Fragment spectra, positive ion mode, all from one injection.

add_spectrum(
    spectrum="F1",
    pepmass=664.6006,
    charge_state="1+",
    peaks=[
    (369.3395, 100, "C26H43N+•"),
    (608.4045, 35),
    (647.5638, 11),
    (552.4083, 6),
    (607.4208, 5),
    (367.3104, 5),
    (629.5156, 4),
    (646.5698, 2)
]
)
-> Ion formula C45H78NO2+; adduct and structure open. Likely class: Steroids and steroid derivatives. This ion alone may not settle the call. (p = 0.93). RT 27.8 min.

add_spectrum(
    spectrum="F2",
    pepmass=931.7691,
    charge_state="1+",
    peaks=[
    (931.7719, 100, "precursor"),
    (649.5162, 16),
    (647.5001, 16, "C41H68NaO4+"),
    (627.5322, 13),
    (605.5500, 10),
    (650.5201, 6),
    (625.5181, 5),
    (648.5037, 5),
    (628.5366, 4),
    (339.2891, 3, "C21H39O3+"),
    (606.5535, 3),
    (341.3051, 3, "C21H41O3+"),
    (327.2289, 3, "C20H32NaO2+"),
    (626.5225, 2)
]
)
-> Likely formula C59H104O6 ([M+Na]+, ion C59H104NaO6+). Likely class: Glycerolipids. (p = 0.97). RT 27.9 min.

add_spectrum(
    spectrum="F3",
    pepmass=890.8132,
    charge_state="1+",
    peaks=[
    (591.5217, 100, "C37H69NO4+•"),
    (603.5150, 53),
    (873.7298, 13),
    (617.5021, 12),
    (577.5016, 10),
    (589.6484, 9),
    (605.4960, 6),
    (593.4687, 5)
]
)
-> Ion formula C56H108NO6+; adduct and structure open. Likely class: Glycerolipids. (p = 1.00). RT 28.3 min.

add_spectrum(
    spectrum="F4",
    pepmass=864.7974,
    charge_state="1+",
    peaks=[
    (565.5561, 100, "C37H73O3+"),
    (591.5329, 91, "C38H71O4+"),
    (577.5276, 83),
    (563.5901, 18),
    (847.7549, 11),
    (605.5479, 10, "C39H73O4+"),
    (579.5342, 8),
    (551.5398, 6, "C36H71O3+"),
    (564.8921, 5),
    (592.1992, 3),
    (578.3479, 2)
]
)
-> Tentative composition C54H106NO6+. RT 28.3 min.

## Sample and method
Organism or sample type: Homo sapiens
Preparation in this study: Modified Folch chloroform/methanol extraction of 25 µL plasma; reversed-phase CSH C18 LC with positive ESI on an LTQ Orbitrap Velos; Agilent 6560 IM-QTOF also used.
Sample: method: LC-MS positive mode, Orbitrap Velos, CSH column; material: plasma; extract: modified Folch chloroform/methanol
Title: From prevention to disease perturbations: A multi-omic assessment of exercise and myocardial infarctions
